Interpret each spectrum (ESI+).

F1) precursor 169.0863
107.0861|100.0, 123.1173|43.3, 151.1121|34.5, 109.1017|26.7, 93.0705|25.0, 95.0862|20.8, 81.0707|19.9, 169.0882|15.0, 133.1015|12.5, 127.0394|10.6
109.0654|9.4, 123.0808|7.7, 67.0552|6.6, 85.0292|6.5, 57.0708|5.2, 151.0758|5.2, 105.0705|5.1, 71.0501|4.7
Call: Ion C9H13O3+, likely [M+H]+ of C9H12O3; structure open. Elutes at 5.8 min.

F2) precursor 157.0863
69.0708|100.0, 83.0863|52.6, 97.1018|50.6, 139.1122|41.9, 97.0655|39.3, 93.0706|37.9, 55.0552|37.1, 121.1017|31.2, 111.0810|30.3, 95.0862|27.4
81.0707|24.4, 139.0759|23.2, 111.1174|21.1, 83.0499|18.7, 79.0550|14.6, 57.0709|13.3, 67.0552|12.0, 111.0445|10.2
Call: Fragment formulas: 83.0863 C6H11+, 69.0708 C5H9+. Composition C8H13O3+; not identified further. Elutes at 5.9 min.

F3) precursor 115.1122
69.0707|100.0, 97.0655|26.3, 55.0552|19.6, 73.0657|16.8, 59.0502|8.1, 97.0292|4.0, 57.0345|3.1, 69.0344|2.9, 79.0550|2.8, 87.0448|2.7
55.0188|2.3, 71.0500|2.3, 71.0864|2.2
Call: Peaks explained: 73.0657 C4H9O+, 69.0707 C5H9+, 59.0502 C3H7O+, 55.0552 C4H7+. Ion C7H15O+, likely [M+H]+ of C7H14O; structure open. Class: Organooxygen compounds. Elutes at 5.8 min.

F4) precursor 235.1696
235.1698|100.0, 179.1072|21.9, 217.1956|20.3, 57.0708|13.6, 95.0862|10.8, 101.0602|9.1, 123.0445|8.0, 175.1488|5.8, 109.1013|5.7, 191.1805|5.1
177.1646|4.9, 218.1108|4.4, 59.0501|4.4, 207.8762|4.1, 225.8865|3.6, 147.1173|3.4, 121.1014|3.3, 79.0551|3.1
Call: Fragments: 179.1072 C11H15O2+, 95.0862 C7H11+, 57.0708 C4H9+. Ion C15H23O2+, likely [M+H]+ of C15H22O2; structure open. Elutes at 5.8 min.
Ranked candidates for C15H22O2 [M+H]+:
3,5-Ditert-butyl-4-hydroxybenzaldehyde, CC(C)(C)c1cc(C=O)cc(C(C)(C)C)c1O: 11%
3,5-Di-tert-butylsalicylaldehyde, CC(C)(C)c1cc(C=O)c(O)c(C(C)(C)C)c1: 11%
3,5-Di-tert-butylbenzoic acid, CC(C)(C)c1cc(C(=O)O)cc(C(C)(C)C)c1: 4%
something else: 74%

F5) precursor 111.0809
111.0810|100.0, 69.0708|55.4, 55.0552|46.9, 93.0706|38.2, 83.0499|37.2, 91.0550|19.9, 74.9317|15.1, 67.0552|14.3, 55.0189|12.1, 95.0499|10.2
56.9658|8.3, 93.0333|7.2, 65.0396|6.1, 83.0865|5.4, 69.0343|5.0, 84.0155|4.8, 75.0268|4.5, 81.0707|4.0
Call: Composition C7H11O+; not identified further. Elutes at 5.8 min.

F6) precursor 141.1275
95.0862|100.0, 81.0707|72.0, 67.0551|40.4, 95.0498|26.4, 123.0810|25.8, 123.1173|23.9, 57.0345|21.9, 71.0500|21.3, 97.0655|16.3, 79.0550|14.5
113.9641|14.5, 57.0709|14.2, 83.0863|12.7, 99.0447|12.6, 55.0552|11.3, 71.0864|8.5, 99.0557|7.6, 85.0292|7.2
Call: Peaks explained: 95.0862 C7H11+, 81.0707 C6H9+, 67.0551 C5H7+. Ion C9H17O+, likely [M+H]+ of C9H16O; structure open. Elutes at 5.9 min.

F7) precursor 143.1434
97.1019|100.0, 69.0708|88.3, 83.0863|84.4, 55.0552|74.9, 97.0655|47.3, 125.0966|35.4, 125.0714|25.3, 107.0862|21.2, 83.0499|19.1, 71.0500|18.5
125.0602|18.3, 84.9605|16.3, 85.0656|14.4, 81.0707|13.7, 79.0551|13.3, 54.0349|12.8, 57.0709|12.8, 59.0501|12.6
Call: Ion C9H19O+, likely [M+H]+ of C9H18O; structure open. Elutes at 5.8 min.

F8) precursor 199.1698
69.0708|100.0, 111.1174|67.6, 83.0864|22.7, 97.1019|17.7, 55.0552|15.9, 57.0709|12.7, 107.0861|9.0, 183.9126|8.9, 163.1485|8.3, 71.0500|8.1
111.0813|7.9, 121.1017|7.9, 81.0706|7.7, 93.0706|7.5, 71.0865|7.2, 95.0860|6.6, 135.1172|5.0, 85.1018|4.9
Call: Composition C12H23O2+; not identified further. Elutes at 5.8 min.

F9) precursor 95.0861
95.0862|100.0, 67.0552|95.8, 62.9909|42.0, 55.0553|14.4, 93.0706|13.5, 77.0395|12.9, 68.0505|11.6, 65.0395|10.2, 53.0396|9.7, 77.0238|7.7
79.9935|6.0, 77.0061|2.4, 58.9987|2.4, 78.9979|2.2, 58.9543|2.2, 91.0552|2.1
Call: Composition C7H11+; not identified further. This ion alone may not settle the call. Elutes at 5.8 min.

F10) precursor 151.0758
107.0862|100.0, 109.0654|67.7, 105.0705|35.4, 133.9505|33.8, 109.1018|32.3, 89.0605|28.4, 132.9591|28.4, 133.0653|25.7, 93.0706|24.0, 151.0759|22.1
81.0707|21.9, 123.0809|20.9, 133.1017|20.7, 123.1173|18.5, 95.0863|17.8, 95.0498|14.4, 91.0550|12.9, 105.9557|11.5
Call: Composition C9H11O2+; not identified further. Elutes at 5.8 min.

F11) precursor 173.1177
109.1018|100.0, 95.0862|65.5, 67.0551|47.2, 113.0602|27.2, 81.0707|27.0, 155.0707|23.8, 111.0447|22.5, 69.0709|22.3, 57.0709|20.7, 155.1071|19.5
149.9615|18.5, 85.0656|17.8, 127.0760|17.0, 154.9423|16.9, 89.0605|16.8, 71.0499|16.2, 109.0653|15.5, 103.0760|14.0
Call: Assigned ions: 113.0602 C6H9O2+, 111.0447 C6H7O2+, 109.1018 C8H13+, 95.0862 C7H11+, 81.0707 C6H9+, 67.0551 C5H7+. Composition C9H17O3+; not identified further. Elutes at 5.8 min.

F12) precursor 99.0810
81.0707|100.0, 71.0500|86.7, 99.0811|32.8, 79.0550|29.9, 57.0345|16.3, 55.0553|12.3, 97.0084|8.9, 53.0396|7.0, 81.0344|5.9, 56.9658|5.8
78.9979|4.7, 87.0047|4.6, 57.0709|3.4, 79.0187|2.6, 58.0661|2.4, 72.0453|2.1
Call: Peaks explained: 81.0707 C6H9+, 71.0500 C4H7O+. Composition C6H11O+; not identified further. Elutes at 5.8 min.

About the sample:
Source given for the study: C57BL/6
Acquired on: Q-Exactive
Study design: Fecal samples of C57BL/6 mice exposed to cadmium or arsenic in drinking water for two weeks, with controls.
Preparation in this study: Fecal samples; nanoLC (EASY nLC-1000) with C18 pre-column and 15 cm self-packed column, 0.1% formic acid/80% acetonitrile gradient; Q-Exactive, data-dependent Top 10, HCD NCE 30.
Method: nanoLC Q-Exactive positive DDA
Title: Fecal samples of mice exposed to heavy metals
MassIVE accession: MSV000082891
